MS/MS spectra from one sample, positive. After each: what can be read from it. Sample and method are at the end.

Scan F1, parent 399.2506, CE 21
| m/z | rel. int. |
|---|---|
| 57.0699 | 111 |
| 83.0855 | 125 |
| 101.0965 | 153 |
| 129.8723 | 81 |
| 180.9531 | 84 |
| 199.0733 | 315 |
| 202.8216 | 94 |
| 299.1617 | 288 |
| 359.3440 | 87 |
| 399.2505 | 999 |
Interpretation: Level 3: C18H39O7P | [M+H]+ | Tri(butoxyethyl)phosphate or isomer | C(CCC)OCCOP(=O)(OCCOCCCC)OCCOCCCC. Class: Organic acids and derivatives > Organic phosphoric acids and derivatives. tR 201 s.
Peak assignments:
  57.0699 = C4H9+
  83.0855 = C6H11+
  101.0965 = C6H13O+
  199.0733 = C6H16O5P+
  299.1617 = C12H28O6P+
  399.2505 = precursor

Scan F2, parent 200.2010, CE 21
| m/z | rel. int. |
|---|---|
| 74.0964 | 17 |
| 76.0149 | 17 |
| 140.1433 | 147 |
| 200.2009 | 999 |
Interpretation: Composition C12H26NO+; not identified further. Confidence 0.98. tR 201 s.
Peak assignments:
  74.0964 = C4H12N+
  140.1433 = C9H18N+ loss of C3H8O
  200.2009 = precursor

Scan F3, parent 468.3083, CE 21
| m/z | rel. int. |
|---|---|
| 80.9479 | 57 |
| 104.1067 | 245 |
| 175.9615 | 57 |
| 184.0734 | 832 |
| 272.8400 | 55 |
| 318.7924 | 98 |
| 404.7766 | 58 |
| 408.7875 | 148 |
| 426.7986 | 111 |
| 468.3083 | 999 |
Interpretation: Fragments are those of a lysophosphatidylcholine. Mass fits LPC 14:0, C22H46NO7P, as [M+H]+. tR 202 s.
Peak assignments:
  104.1067 = C5H14NO+
  184.0734 = C5H15NO4P+
  468.3083 = precursor

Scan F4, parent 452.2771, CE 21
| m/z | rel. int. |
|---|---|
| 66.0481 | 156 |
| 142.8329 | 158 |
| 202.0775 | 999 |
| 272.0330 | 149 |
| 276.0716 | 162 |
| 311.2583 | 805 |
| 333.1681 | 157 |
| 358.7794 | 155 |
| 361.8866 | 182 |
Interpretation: Fragments are those of a lysophosphatidylethanolamine. Mass fits LPE 16:1, C21H42NO7P, as [M+H]+. tR 209 s.
Peak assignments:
  311.2583 = C19H35O3+

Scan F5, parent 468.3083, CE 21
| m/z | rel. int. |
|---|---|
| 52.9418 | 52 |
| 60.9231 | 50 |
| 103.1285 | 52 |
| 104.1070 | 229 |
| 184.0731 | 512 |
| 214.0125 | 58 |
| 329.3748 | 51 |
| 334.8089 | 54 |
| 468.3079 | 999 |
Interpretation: LPC 14:0, C22H46NO7P, [M+H]+; lysophosphatidylcholine by its class-specific fragments. tR 219 s.
Peak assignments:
  104.1070 = C5H14NO+
  184.0731 = C5H15NO4P+
  468.3079 = precursor

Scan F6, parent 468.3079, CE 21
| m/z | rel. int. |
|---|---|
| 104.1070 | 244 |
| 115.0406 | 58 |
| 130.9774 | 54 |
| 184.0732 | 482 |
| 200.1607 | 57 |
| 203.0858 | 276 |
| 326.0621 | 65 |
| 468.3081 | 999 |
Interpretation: LPC 14:0, C22H46NO7P, [M+H]+; lysophosphatidylcholine by its class-specific fragments. tR 228 s.
Peak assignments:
  104.1070 = C5H14NO+
  130.9774 = C3H2NO3P+•
  184.0732 = C5H15NO4P+
  468.3081 = precursor

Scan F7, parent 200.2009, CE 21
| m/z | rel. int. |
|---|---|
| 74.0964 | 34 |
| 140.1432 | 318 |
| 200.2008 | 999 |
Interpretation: Composition C12H26NO+; not identified further. Confidence 1.00. tR 229 s.
Peak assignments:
  74.0964 = C4H12N+
  140.1432 = C9H18N+ loss of C3H8O
  200.2008 = precursor

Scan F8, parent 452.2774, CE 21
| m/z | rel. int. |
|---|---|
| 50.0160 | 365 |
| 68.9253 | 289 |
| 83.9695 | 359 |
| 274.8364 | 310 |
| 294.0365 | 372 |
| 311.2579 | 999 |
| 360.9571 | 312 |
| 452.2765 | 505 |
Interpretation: Fragments are those of a lysophosphatidylethanolamine. Mass fits LPE 16:1, C21H42NO7P, as [M+H]+. tR 232 s.
Peak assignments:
  311.2579 = C19H35O3+
  452.2765 = precursor

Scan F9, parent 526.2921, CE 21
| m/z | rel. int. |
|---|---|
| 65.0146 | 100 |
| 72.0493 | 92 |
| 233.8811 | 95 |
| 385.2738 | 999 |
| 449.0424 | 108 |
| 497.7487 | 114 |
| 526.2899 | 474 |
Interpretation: lysophosphatidylethanolamine; LPE 22:6; C27H44NO7P; [M+H]+. Double-bond position and branching are not determined. tR 236 s.
Peak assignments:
  385.2738 = C25H37O3+
  526.2899 = precursor

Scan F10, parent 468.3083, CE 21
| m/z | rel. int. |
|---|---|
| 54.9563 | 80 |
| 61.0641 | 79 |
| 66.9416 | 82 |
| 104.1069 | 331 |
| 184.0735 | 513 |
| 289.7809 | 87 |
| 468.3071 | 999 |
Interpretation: Lipid: LPC 14:0 (C22H46NO7P, [M+H]+). tR 237 s.
Peak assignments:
  61.0641 = C3H9O+
  104.1069 = C5H14NO+
  184.0735 = C5H15NO4P+
  468.3071 = precursor

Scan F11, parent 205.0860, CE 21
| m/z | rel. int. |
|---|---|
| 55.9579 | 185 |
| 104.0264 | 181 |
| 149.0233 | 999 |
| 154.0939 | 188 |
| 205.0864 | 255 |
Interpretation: Composition C12H13O3+; not identified further. Confidence 0.92. tR 239 s.
Peak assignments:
  104.0264 = C7H4O+•
  149.0233 = C8H5O3+ loss of C4H8
  205.0864 = precursor
Structure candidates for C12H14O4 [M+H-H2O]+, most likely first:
  Monobutyl phthalate, CCCCOC(=O)c1ccccc1C(=O)O 0.11
  none of these 0.89

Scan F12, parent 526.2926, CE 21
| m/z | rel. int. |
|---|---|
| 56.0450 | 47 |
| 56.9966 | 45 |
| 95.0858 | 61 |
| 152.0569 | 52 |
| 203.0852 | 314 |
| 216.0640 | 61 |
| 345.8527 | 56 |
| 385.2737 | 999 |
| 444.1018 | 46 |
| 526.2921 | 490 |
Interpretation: Fragments are those of a lysophosphatidylethanolamine. Mass fits LPE 22:6, C27H44NO7P, as [M+H]+. tR 245 s.
Peak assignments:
  56.9966 = C2HO2+
  95.0858 = C7H11+
  203.0852 = C16H11+
  216.0640 = C5H15NO6P+
  385.2737 = C25H37O3+
  526.2921 = precursor

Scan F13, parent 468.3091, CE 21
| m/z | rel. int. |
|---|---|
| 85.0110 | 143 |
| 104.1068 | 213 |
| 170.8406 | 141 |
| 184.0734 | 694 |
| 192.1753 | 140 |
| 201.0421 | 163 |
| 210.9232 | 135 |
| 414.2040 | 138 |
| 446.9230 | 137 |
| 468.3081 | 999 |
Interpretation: lysophosphatidylcholine; LPC 14:0; C22H46NO7P; [M+H]+. The spectrum gives chain length, not branching or attachment site. tR 246 s.
Peak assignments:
  104.1068 = C5H14NO+
  184.0734 = C5H15NO4P+
  192.1753 = C13H22N+
  468.3081 = precursor

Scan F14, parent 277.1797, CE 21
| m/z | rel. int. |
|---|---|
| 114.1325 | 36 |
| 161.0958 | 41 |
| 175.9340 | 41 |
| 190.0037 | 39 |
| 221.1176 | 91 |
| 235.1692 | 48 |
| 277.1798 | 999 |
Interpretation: Composition C17H25O3+; not identified further. Confidence 0.95. tR 248 s.
Peak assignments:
  161.0958 = C11H13O+
  221.1176 = C13H17O3+ loss of C4H8
  235.1692 = C15H23O2+ loss of C2H2O
  277.1798 = precursor

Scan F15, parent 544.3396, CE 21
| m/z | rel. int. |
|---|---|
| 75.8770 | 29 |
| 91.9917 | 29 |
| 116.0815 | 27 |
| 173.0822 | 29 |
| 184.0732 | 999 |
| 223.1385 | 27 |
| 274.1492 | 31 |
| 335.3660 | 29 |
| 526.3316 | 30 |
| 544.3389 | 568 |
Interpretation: C28H51NO7P+; most likely C28H50NO7P as [M+H]+. No structure assigned. Class: Glycerophospholipids. Confidence 0.92. tR 249 s.
Peak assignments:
  184.0732 = C5H15NO4P+
  544.3389 = precursor

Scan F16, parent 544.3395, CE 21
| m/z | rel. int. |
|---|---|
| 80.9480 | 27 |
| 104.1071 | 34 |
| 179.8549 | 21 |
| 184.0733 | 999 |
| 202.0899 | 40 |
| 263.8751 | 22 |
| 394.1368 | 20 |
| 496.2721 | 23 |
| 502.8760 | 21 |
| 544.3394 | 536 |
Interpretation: Lipid: LPC 20:4 (C28H50NO7P, [M+H]+). tR 257 s.
Peak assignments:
  184.0733 = C5H15NO4P+
  544.3394 = precursor

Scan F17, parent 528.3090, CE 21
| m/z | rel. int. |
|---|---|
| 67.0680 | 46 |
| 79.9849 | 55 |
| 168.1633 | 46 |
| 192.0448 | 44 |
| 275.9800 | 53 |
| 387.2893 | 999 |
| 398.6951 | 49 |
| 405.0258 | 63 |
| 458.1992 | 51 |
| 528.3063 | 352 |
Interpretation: [M+H]+ of LPE 22:5, C27H46NO7P (rule-based lipid annotation). tR 258 s.
Peak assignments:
  387.2893 = C25H39O3+
  528.3063 = precursor

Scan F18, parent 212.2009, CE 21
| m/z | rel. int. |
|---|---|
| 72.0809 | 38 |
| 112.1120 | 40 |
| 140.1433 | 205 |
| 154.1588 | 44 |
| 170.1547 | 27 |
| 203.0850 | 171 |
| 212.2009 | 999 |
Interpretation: Composition C13H26NO+; not identified further. Confidence 0.99. tR 258 s.
Peak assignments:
  72.0809 = C4H10N+
  112.1120 = C7H14N+
  140.1433 = C9H18N+ loss of C4H8O
  154.1588 = C10H20N+ loss of C3H6O
  170.1547 = C10H20NO+ loss of C3H6
  212.2009 = precursor

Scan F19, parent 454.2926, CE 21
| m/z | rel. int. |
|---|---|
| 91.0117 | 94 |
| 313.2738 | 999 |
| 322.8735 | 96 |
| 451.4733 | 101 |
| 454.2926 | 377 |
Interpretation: Composition C21H45NO7P+; not identified further. Class: Glycerophospholipids. Confidence 0.94. tR 259 s.
Peak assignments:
  313.2738 = C19H37O3+
  454.2926 = precursor

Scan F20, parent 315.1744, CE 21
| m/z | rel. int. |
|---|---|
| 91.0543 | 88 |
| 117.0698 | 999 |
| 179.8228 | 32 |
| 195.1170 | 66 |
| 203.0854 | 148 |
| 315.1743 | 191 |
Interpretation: Best ion formula, uncertain: C23H23O+. Confidence 0.78. tR 261 s.
Peak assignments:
  91.0543 = C7H7+
  117.0698 = C9H9+
  195.1170 = C15H15+
  203.0854 = C16H11+
  315.1743 = precursor

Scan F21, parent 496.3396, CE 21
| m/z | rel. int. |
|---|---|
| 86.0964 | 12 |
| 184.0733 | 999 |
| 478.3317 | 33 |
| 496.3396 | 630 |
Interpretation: Composition C24H51NO7P+; not identified further. Class: Glycerophospholipids. Confidence 1.00. tR 264 s.
Peak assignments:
  184.0733 = C5H15NO4P+
  496.3396 = precursor

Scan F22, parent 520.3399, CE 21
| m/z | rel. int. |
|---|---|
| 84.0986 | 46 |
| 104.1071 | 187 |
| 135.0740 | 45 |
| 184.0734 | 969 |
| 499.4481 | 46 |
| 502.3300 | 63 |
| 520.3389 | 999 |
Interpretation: [M+H]+ of LPC 18:2, C26H50NO7P (rule-based lipid annotation). tR 265 s.
Peak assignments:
  104.1071 = C5H14NO+
  184.0734 = C5H15NO4P+
  502.3300 = C26H49NO6P+ loss of H2O
  520.3389 = precursor

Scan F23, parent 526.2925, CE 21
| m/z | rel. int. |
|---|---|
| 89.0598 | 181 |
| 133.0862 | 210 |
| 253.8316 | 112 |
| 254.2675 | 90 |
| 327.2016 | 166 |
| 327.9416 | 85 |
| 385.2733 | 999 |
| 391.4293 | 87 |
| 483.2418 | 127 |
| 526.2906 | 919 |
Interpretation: [M+H]+ of LPE 22:6, C27H44NO7P (rule-based lipid annotation). The chain is known only by its carbons and double bonds. tR 266 s.
Peak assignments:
  385.2733 = C25H37O3+
  526.2906 = precursor

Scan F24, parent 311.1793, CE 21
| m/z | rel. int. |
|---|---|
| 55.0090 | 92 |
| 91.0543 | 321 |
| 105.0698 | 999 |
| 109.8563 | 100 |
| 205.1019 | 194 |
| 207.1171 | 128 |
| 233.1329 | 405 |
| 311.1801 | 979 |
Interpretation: Formula only (level 4): ion C24H23+; adduct uncertain. tR 267 s.
Peak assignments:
  91.0543 = C7H7+
  105.0698 = C8H9+
  205.1019 = C16H13+
  207.1171 = C16H15+
  233.1329 = C18H17+ loss of C6H6
  311.1801 = precursor

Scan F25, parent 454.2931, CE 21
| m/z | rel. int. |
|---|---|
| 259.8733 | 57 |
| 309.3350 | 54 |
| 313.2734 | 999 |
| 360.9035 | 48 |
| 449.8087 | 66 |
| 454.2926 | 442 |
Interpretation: LPE 16:0, C21H44NO7P, [M+H]+; lysophosphatidylethanolamine by its class-specific fragments. Branching and the place of the chain on the backbone are not determined. tR 268 s.
Peak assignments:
  313.2734 = C19H37O3+
  454.2926 = precursor

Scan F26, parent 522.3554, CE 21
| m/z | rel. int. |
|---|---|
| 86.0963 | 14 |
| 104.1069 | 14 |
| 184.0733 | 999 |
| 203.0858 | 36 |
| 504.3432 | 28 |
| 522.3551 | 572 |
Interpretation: Composition C26H53NO7P+; not identified further. Class: Glycerophospholipids. Confidence 1.00. tR 269 s.
Peak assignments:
  184.0733 = C5H15NO4P+
  522.3551 = precursor

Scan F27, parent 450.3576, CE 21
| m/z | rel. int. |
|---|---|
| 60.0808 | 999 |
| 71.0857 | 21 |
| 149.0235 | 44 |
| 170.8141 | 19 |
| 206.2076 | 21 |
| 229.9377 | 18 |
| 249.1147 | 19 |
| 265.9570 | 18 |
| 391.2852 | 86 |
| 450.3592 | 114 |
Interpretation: Composition C27H48NO4+; not identified further. Confidence 0.97. tR 270 s.
Peak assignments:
  60.0808 = C3H10N+
  149.0235 = C8H5O3+
  391.2852 = C24H39O4+ loss of C3H9N
  450.3592 = precursor

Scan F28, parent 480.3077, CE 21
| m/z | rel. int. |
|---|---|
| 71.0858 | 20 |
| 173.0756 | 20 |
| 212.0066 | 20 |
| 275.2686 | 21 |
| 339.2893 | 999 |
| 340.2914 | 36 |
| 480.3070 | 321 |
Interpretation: Fragments are those of a lysophosphatidylethanolamine. Mass fits LPE 18:1, C23H46NO7P, as [M+H]+. tR 270 s.
Peak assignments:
  339.2893 = C21H39O3+
  480.3070 = precursor

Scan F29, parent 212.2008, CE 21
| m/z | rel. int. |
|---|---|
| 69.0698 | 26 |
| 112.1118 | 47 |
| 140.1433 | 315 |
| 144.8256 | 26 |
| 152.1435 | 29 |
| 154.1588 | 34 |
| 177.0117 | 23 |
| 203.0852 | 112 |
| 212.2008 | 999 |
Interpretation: Composition C13H26NO+; not identified further. Confidence 0.99. tR 272 s.
Peak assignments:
  69.0698 = C5H9+
  112.1118 = C7H14N+
  140.1433 = C9H18N+ loss of C4H8O
  152.1435 = C10H18N+ loss of C3H8O
  154.1588 = C10H20N+ loss of C3H6O
  212.2008 = precursor

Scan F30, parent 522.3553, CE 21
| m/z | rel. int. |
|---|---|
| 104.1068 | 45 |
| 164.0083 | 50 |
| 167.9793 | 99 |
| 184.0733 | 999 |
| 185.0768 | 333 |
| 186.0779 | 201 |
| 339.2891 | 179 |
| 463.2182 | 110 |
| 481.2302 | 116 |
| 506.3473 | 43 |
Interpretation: [M+H]+ of LPC 18:1, C26H52NO7P (rule-based lipid annotation). tR 272 s.
Peak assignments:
  104.1068 = C5H14NO+
  184.0733 = C5H15NO4P+
  339.2891 = C21H39O3+

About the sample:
Sample origin: Homo sapiens; human cytomegalovirus
Acquired on: Thermo Orbitrap Exploris 240
Strain: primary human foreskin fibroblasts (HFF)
Time: 72 hours post infection
Method: positive mode, reversed phase C18
Treatment: HCMV infection with vehicle (water)
Material: cultured primary fibroblast cells
Sample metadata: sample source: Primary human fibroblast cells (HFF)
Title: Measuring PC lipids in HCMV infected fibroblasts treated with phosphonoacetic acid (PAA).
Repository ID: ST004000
